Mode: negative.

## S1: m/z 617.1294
{"msms": [[109.029,13,"C6H5O2-"],[125.024,60,"C6H5O3-"],[169.014,100,"C7H5O5-"],[177.019,19,"C9H5O4-"],[189.019,17],[193.014,13,"C9H5O5-"],[217.014,14],[301.072,11,"C16H13O6-"],[341.066,50,"C18H13O7-"],[465.119,51,"C25H21O9-"]]}
Call: C32H25O13-; most likely C32H26O13 as [M-H]-. No structure assigned. Confidence 0.98. Collision energy 27.5.

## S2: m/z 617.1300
{"msms": [[109.030,17,"C6H5O2-"],[123.045,16,"C7H7O2-"],[125.024,64,"C6H5O3-"],[169.014,100,"C7H5O5-"],[177.019,42,"C9H5O4-"],[189.019,37],[217.014,31],[323.056,19,"C18H11O6-"],[341.066,71,"C18H13O7-"],[465.119,100,"C25H21O9-"]]}
Call: Ion formula C32H25O13-; adduct and structure open. Confidence 1.00. Collision energy 27.5.

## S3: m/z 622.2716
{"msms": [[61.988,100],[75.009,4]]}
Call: Precursor ion composition C27H44NO15-; no structure assigned. Collision energy 27.5.

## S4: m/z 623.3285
{"msms": [[59.014,9,"C2H3O2-"],[71.014,10,"C3H3O2-"],[75.009,10,"C2H3O3-"],[85.030,11,"C4H5O2-"],[113.024,10,"C5H5O3-"],[215.129,7,"C11H19O4-"],[249.061,7,"C9H13O8-"],[343.249,6,"C19H35O5-"],[373.259,32,"C20H37O6-"],[623.328,100,"C29H51O14- precursor"]]}
Call: Ion formula C29H51O14-; adduct and structure open. Confidence 0.98. Collision energy 27.5.

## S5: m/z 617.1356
{"msms": [[107.014,8],[123.009,7],[125.024,43,"C6H5O3-"],[151.004,5],[169.014,56,"C7H5O5-"],[211.024,6,"C9H7O6-"],[271.046,8,"C11H11O8-"],[313.055,6],[465.126,14,"C18H25O14-"],[617.136,100,"C25H29O18- precursor"]]}
Call: C25H29O18-; most likely C25H30O18 as [M-H]-. No structure assigned. Confidence 1.00. Collision energy 27.5.

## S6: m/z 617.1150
{"msms": [[107.014,15],[125.024,100,"C6H5O3-"],[151.004,27],[169.014,65,"C7H5O5-"],[177.019,14,"C9H5O4-"],[271.045,15],[285.041,84,"C15H9O6-"],[303.051,30,"C15H11O7-"],[313.057,46,"C13H13O9-"],[617.113,89,"C28H25O16- precursor"]]}
Call: Ion formula C28H25O16-; adduct and structure open. Confidence 1.00. Collision energy 27.5.

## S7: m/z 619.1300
{"msms": [[107.014,11],[123.009,9],[125.024,70,"C6H5O3-"],[151.004,8],[153.056,9,"C8H9O3-"],[169.014,100,"C7H5O5-"],[305.067,12,"C15H13O7-"],[313.057,17,"C13H13O9-"],[467.120,52,"C21H23O12-"],[619.131,60,"C28H27O16- precursor"]]}
Call: C28H27O16-; most likely C28H28O16 as [M-H]-. No structure assigned. Confidence 0.99. Collision energy 27.5.

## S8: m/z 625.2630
{"msms": [[61.988,21],[78.959,54,"O3P-"],[96.970,12,"H2O4P-"],[125.024,11,"C6H5O3-"],[152.996,60,"C3H6O5P-"],[197.118,28,"C11H17O3-"],[241.012,21,"C6H10O8P-"],[309.207,15,"C18H29O4-"],[463.303,13],[625.263,100,"C27H46O14P- precursor"]]}
Call: Ion formula C27H46O14P-; adduct and structure open. Likely class: Glycerophospholipids. Confidence 0.99. Collision energy 27.5.

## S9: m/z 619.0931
{"msms": [[107.014,11],[108.022,12,"C6H4O2-•"],[123.009,14],[125.024,74,"C6H5O3-"],[153.019,11,"C7H5O4-"],[169.014,100,"C7H5O5-"],[313.056,27,"C13H13O9-"],[465.067,37,"C20H17O13-"],[467.113,11],[619.096,95,"C27H23O17- precursor"]]}
Call: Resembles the [M-H]- spectrum of 1,2,6-Trigalloylglucose (O=C(OCC1OC(OC(=O)c2cc(O)c(O)c(O)c2)C(OC(=O)c2cc(O)c(O)c(O)c2)C(O)C1O)c1cc(O)c(O)c(O)c1, m/z 635.0890); the precursor differs by -O. Likely C27H24O17, observed as [M-H]-. Reads as one oxygen fewer (a deoxy form). Treat the relationship as a lead only. Collision energy 27.5.

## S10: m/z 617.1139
{"msms": [[107.014,13],[125.024,93,"C6H5O3-"],[151.003,13],[169.014,100,"C7H5O5-"],[313.056,13,"C13H13O9-"],[317.029,13],[318.033,8],[319.035,9],[465.108,16],[617.113,86,"C28H25O16- precursor"]]}
Call: C28H25O16-; most likely C28H26O16 as [M-H]-. No structure assigned. Confidence 0.97. Collision energy 27.5.

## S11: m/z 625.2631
{"msms": [[78.959,73,"O3P-"],[136.053,19,"C8H8O2-•"],[152.996,100,"C3H6O5P-"],[223.134,40,"C13H19O3-"],[241.012,36,"C6H10O8P-"],[291.196,32,"C18H27O3-"],[315.049,16,"C9H16O10P-"],[463.342,38],[539.190,73,"C22H36O13P- (C5H10O lost)"],[625.262,36,"C27H46O14P- precursor"]]}
Call: Ion formula C27H46O14P-; adduct and structure open. Confidence 1.00. Collision energy 27.5.

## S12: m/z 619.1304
{"msms": [[107.014,12],[123.009,9],[123.045,21,"C7H7O2-"],[125.024,77,"C6H5O3-"],[153.056,27,"C8H9O3-"],[168.006,8],[169.014,98,"C7H5O5-"],[313.056,17,"C13H13O9-"],[467.123,13],[619.131,100,"C28H27O16- precursor"]]}
Call: C28H27O16-; most likely C28H28O16 as [M-H]-. No structure assigned. Confidence 0.99. Collision energy 27.5.

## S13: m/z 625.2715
{"msms": [[59.014,23,"C2H3O2-"],[71.014,17,"C3H3O2-"],[89.024,11,"C3H5O3-"],[101.024,11,"C4H5O3-"],[113.025,9,"C5H5O3-"],[165.128,9,"C11H17O-"],[183.139,74,"C11H19O2-"],[227.129,10,"C12H19O4-"],[375.275,15,"C20H39O6-"],[625.270,100,"C27H45O16- precursor"]]}
Call: Ion formula C27H45O16-; adduct and structure open. Confidence 0.99. Collision energy 27.5.

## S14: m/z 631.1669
{"msms": [[107.014,14],[123.009,14],[125.024,51,"C6H5O3-"],[151.004,26],[169.014,54,"C7H5O5-"],[178.998,10],[316.022,9,"C15H8O8-•"],[317.030,28,"C15H9O8-"],[479.155,33],[631.170,100,"C30H31O15- precursor"]]}
Call: Ion formula C30H31O15-; adduct and structure open. Confidence 1.00. Collision energy 27.5.

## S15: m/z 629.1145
{"msms": [[125.025,26,"C6H5O3-"],[151.004,19],[169.014,30,"C7H5O5-"],[178.999,14],[271.025,16],[287.020,10],[297.061,10],[316.022,37,"C15H8O8-•"],[331.046,100,"C16H11O8-"],[629.115,35,"C29H25O16- precursor"]]}
Call: C29H25O16-; most likely C29H26O16 as [M-H]-. No structure assigned. Likely class: Flavonoids. Confidence 1.00. Collision energy 27.5.
Ranked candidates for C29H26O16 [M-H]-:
  COc1cc(-c2oc3cc(O)cc(O)c3c(=O)c2OC2OC(C)C(O)C(OC(=O)c3cc(O)c(O)c(O)c3)C2O)cc(O)c1O (in silico) 0.07
  COc1cc(-c2oc3cc(O)cc(O)c3c(=O)c2OC2OC(C)C(O)C(O)C2OC(=O)c2cc(O)c(O)c(O)c2)cc(O)c1O (in silico) 0.04
  other 0.89

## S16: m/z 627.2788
{"msms": [[61.988,16],[78.959,46,"O3P-"],[125.024,10,"C6H5O3-"],[152.996,48,"C3H6O5P-"],[169.014,16,"C7H5O5-"],[211.134,11,"C12H19O3-"],[241.012,22,"C6H10O8P-"],[311.223,28,"C18H31O4-"],[465.361,12],[627.278,100,"C27H48O14P- precursor"]]}
Call: Ion formula C27H48O14P-; adduct and structure open. Likely class: Glycerophospholipids. Confidence 0.98. Collision energy 27.5.

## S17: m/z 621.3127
{"msms": [[59.014,29,"C2H3O2-"],[71.014,19,"C3H3O2-"],[85.030,18,"C4H5O2-"],[113.024,19,"C5H5O3-"],[125.024,80,"C6H5O3-"],[169.014,100,"C7H5O5-"],[227.165,50,"C13H23O3-"],[373.259,17,"C20H37O6-"],[477.234,16,"C22H37O11-"],[621.314,96,"C29H49O14- precursor"]]}
Call: Best ion formula, uncertain: C29H49O14-. Confidence 0.83. Collision energy 27.5.

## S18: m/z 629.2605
{"msms": [[125.025,17,"C6H5O3-"],[169.014,14,"C7H5O5-"],[175.040,17,"C10H7O3-"],[180.043,9],[190.063,20,"C11H10O3-•"],[191.071,14,"C11H11O3-"],[193.050,9,"C10H9O4-"],[205.087,19,"C12H13O3-"],[301.071,11,"C16H13O6-"],[389.160,100,"C21H25O7-"]]}
Call: Best ion formula, uncertain: C33H41O12-. Confidence 0.79. Collision energy 27.5.

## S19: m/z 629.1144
{"msms": [[107.014,9],[119.050,29,"C8H7O-"],[123.009,9],[125.024,74,"C6H5O3-"],[151.004,6],[163.040,13,"C9H7O3-"],[169.014,83,"C7H5O5-"],[313.057,18,"C13H13O9-"],[477.104,19],[629.115,100,"C29H25O16- precursor"]]}
Call: Tentative: 6-O-p-Coumaroyl-1,2-digalloylglucose (C29H26O16, [M-H]-), O=C(C=Cc1ccc(O)cc1)OCC1OC(OC(=O)c2cc(O)c(O)c(O)c2)C(OC(=O)c2cc(O)c(O)c(O)c2)C(O)C1O, or a close isomer. Belongs to Tannins. Collision energy 27.5.

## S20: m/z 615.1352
{"msms": [[107.014,12],[123.009,10],[125.024,68,"C6H5O3-"],[134.037,8,"C8H6O2-•"],[151.004,11],[169.014,74,"C7H5O5-"],[313.056,13,"C13H13O9-"],[317.030,13,"C15H9O8-"],[463.125,22,"C22H23O11-"],[615.135,100,"C29H27O15- precursor"]]}
Call: C29H27O15-; most likely C29H28O15 as [M-H]-. No structure assigned. Confidence 0.99. Collision energy 27.5.

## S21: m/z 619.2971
{"msms": [[59.014,4,"C2H3O2-"],[60.993,16,"CHO3-"],[88.988,100,"C2HO4-"],[89.024,17,"C3H5O3-"],[253.093,5,"C9H17O8-"],[323.223,16,"C19H31O4-"]]}
Call: Precursor ion composition C29H47O14-; no structure assigned. Collision energy 27.5.

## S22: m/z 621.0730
{"msms": [[75.009,31,"C2H3O3-"],[125.024,24,"C6H5O3-"],[129.019,9,"C5H5O4-"],[165.040,100,"C5H9O6-"],[169.014,37,"C7H5O5-"],[299.041,9,"C12H11O9-"],[317.051,43,"C12H13O10-"],[451.048,4],[469.062,41,"C19H17O14-"],[621.066,5]]}
Call: C26H21O18-; most likely C26H22O18 as [M-H]-. No structure assigned. Likely class: Carboxylic acids and derivatives. Confidence 0.99. Collision energy 27.5.
Ranked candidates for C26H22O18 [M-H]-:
  O=C(OCC(O)C(OC(=O)c1cc(O)c(O)c(O)c1)C(OC(=O)c1cc(O)c(O)c(O)c1)C(=O)O)c1cc(O)c(O)c(O)c1 (in silico) 0.11
  O=C(OCC(OC(=O)c1cc(O)c(O)c(O)c1)C(O)C(OC(=O)c1cc(O)c(O)c(O)c1)C(=O)O)c1cc(O)c(O)c(O)c1 (in silico) 0.05
  other 0.84

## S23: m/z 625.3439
{"msms": [[59.014,10,"C2H3O2-"],[71.014,11,"C3H3O2-"],[75.009,10,"C2H3O3-"],[85.030,11,"C4H5O2-"],[99.009,5,"C4H3O3-"],[113.025,11,"C5H5O3-"],[183.139,14,"C11H19O2-"],[249.061,8,"C9H13O8-"],[375.275,51,"C20H39O6-"],[625.347,100,"C29H53O14- precursor"]]}
Call: Best ion formula, uncertain: C29H53O14-. Confidence 0.81. Collision energy 27.5.

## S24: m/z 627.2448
{"msms": [[137.025,11,"C7H5O3-"],[151.004,23],[166.027,72,"C8H6O4-•"],[181.051,85,"C9H9O4-"],[221.082,8,"C12H13O4-"],[387.106,11],[387.145,47,"C21H23O7-"],[402.131,7],[417.155,100,"C22H25O8-"],[418.158,9]]}
Call: C33H39O12-; most likely C33H40O12 as [M-H]-. No structure assigned. Likely class: Furanoid lignans. Confidence 1.00. Collision energy 27.5.

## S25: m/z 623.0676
{"msms": [[125.024,33,"C6H5O3-"],[151.004,14],[153.019,10,"C7H5O4-"],[175.004,22],[178.999,24],[193.014,100,"C9H5O5-"],[215.035,10,"C12H7O4-"],[301.035,14,"C15H9O7-"],[319.046,78,"C15H11O8-"],[471.057,29,"C22H15O12-"]]}
Call: Ion formula C29H19O16-; adduct and structure open. Confidence 0.90. Collision energy 27.5.

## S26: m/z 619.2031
{"msms": [[107.014,13],[123.009,7],[125.024,71,"C6H5O3-"],[168.006,6],[169.014,91,"C7H5O5-"],[177.040,7,"C6H9O6-"],[329.051,7,"C13H13O10-"],[467.192,15,"C23H31O10-"],[481.061,7],[619.203,100,"C30H35O14- precursor"]]}
Call: C30H35O14-; most likely C30H36O14 as [M-H]-. No structure assigned. Confidence 0.95. Collision energy 27.5.

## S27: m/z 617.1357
{"msms": [[107.014,10],[123.009,7],[125.024,39,"C6H5O3-"],[168.006,5],[169.014,54,"C7H5O5-"],[211.024,6,"C9H7O6-"],[271.046,9,"C11H11O8-"],[313.056,5,"C13H13O9-"],[465.124,15,"C18H25O14-"],[617.136,100,"C25H29O18- precursor"]]}
Call: C25H29O18-; most likely C25H30O18 as [M-H]-. No structure assigned. Confidence 1.00. Collision energy 27.5.

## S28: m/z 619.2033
{"msms": [[107.014,11],[123.009,13],[125.024,62,"C6H5O3-"],[139.004,6],[168.006,9,"C7H4O5-•"],[169.014,81,"C7H5O5-"],[177.040,9,"C6H9O6-"],[329.051,10,"C13H13O10-"],[481.062,19,"C20H17O14-"],[619.203,100,"C30H35O14- precursor"]]}
Call: C30H35O14-; most likely C30H36O14 as [M-H]-. No structure assigned. Confidence 0.93. Collision energy 27.5.

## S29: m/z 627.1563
{"msms": [[107.014,7],[123.009,8],[125.024,56,"C6H5O3-"],[168.006,10,"C7H4O5-•"],[169.014,78,"C7H5O5-"],[193.014,7,"C9H5O5-"],[211.025,31,"C9H7O6-"],[271.046,20,"C11H11O8-"],[475.146,16,"C20H27O13-"],[627.156,100,"C27H31O17- precursor"]]}
Call: C27H31O17-; most likely C27H32O17 as [M-H]-. No structure assigned. Confidence 0.99. Collision energy 27.5.

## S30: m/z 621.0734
{"msms": [[75.009,29,"C2H3O3-"],[125.025,26,"C6H5O3-"],[129.020,7,"C5H5O4-"],[165.040,100,"C5H9O6-"],[169.014,37,"C7H5O5-"],[299.041,8,"C12H11O9-"],[317.051,39,"C12H13O10-"],[469.062,39,"C19H17O14-"],[470.066,4],[621.068,5,"C26H21O18- precursor"]]}
Call: C26H21O18-; most likely C26H22O18 as [M-H]-. No structure assigned. Likely class: Carboxylic acids and derivatives. Confidence 0.99. Collision energy 27.5.
Ranked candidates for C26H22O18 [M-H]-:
  O=C(OCC(O)C(OC(=O)c1cc(O)c(O)c(O)c1)C(OC(=O)c1cc(O)c(O)c(O)c1)C(=O)O)c1cc(O)c(O)c(O)c1 (in silico) 0.11
  O=C(OCC(OC(=O)c1cc(O)c(O)c(O)c1)C(O)C(OC(=O)c1cc(O)c(O)c(O)c1)C(=O)O)c1cc(O)c(O)c(O)c1 (in silico) 0.05
  other 0.84

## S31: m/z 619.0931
{"msms": [[107.014,11],[108.022,12,"C6H4O2-•"],[123.009,14],[125.024,74,"C6H5O3-"],[153.019,11,"C7H5O4-"],[169.014,100,"C7H5O5-"],[313.056,27,"C13H13O9-"],[465.067,37,"C20H17O13-"],[467.113,11],[619.096,95,"C27H23O17- precursor"]]}
Call: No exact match. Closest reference: 1,2,6-Trigalloylglucose, O=C(OCC1OC(OC(=O)c2cc(O)c(O)c(O)c2)C(OC(=O)c2cc(O)c(O)c(O)c2)C(O)C1O)c1cc(O)c(O)c(O)c1 ([M-H]- 635.0890), shifted by -15.9949 (-O). Ion C27H23O17-, neutral C27H24O17. Reads as one oxygen fewer (a deoxy form). The link is tentative. Collision energy 27.5.

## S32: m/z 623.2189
{"msms": [[59.014,100,"C2H3O2-"],[71.014,23,"C3H3O2-"],[75.009,23,"C2H3O3-"],[85.030,31,"C4H5O2-"],[113.025,26,"C5H5O3-"],[249.061,41,"C9H13O8-"],[267.072,20,"C9H15O9-"],[475.218,58,"C22H35O11-"],[519.207,35],[579.229,70,"C25H39O15- (CO2 lost)"]]}
Call: C26H39O17-; most likely C26H40O17 as [M-H]-. No structure assigned. Confidence 0.97. Collision energy 27.5.

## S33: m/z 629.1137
{"msms": [[88.988,9],[107.014,10],[125.025,88,"C6H5O3-"],[169.014,100,"C7H5O5-"],[300.027,8],[313.056,25,"C13H13O9-"],[465.067,39],[477.104,8],[539.214,14],[629.115,77,"C29H25O16- precursor"]]}
Call: Tentative: 6-O-p-Coumaroyl-1,2-digalloylglucose (C29H26O16, [M-H]-), O=C(C=Cc1ccc(O)cc1)OCC1OC(OC(=O)c2cc(O)c(O)c(O)c2)C(OC(=O)c2cc(O)c(O)c(O)c2)C(O)C1O, or a close isomer. Compound class: Tannins. Collision energy 27.5.

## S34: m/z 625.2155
{"msms": [[59.014,8,"C2H3O2-"],[61.988,11],[107.014,11],[123.009,11],[125.024,40,"C6H5O3-"],[151.004,11],[168.006,7,"C7H4O5-•"],[169.014,44,"C7H5O5-"],[473.203,34,"C22H33O11-"],[625.213,100,"C29H37O15- precursor"]]}
Call: Best ion formula, uncertain: C29H37O15-. Confidence 0.89. Collision energy 27.5.

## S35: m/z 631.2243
{"msms": [[71.014,25,"C3H3O2-"],[75.009,32,"C2H3O3-"],[85.030,30,"C4H5O2-"],[113.025,28,"C5H5O3-"],[125.024,45,"C6H5O3-"],[166.051,20],[169.014,42,"C7H5O5-"],[221.082,43,"C12H13O4-"],[317.030,41,"C15H9O8-"],[631.223,100,"C28H39O16- precursor"]]}
Call: Best ion formula, uncertain: C28H39O16-. Confidence 0.62. Collision energy 27.5.

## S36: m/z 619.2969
{"msms": [[59.014,4,"C2H3O2-"],[60.993,18,"CHO3-"],[88.988,100,"C2HO4-"],[89.024,18,"C3H5O3-"],[323.223,14,"C19H31O4-"]]}
Call: Precursor ion composition C29H47O14-; no structure assigned. Collision energy 27.5.

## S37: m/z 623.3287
{"msms": [[59.014,12,"C2H3O2-"],[71.014,10,"C3H3O2-"],[75.009,9,"C2H3O3-"],[85.029,9,"C4H5O2-"],[113.025,11,"C5H5O3-"],[169.014,6,"C7H5O5-"],[249.062,8,"C9H13O8-"],[257.176,12,"C14H25O4-"],[373.259,23,"C20H37O6-"],[623.329,100,"C29H51O14- precursor"]]}
Call: Ion formula C29H51O14-; adduct and structure open. Confidence 0.98. Collision energy 27.5.

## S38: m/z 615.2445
{"msms": [[137.024,30,"C7H5O3-"],[151.004,34],[165.019,67,"C8H5O4-"],[178.999,26],[179.035,16,"C9H7O4-"],[180.043,37,"C9H8O4-•"],[195.066,50,"C10H11O4-"],[225.077,42,"C11H13O5-"],[317.030,100,"C15H9O8-"],[567.223,32,"C31H35O10- (CH4O2 lost)"]]}
Call: C32H39O12-; most likely C32H40O12 as [M-H]-. No structure assigned. Confidence 0.93. Collision energy 27.5.
Ranked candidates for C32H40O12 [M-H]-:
  COc1cc(C(O)C(CO)Oc2c(OC)cc(C3Oc4c(OC)cc(CCCO)cc4C3CO)cc2OC)cc(OC)c1O (in silico) 0.14
  other 0.86

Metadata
Species named by the depositors: Calliandra haematocephala
MS platform: Q Exactive
Dataset: Reference metabolome of Calliandra haematocephala, several tissues, redundant spectra removed
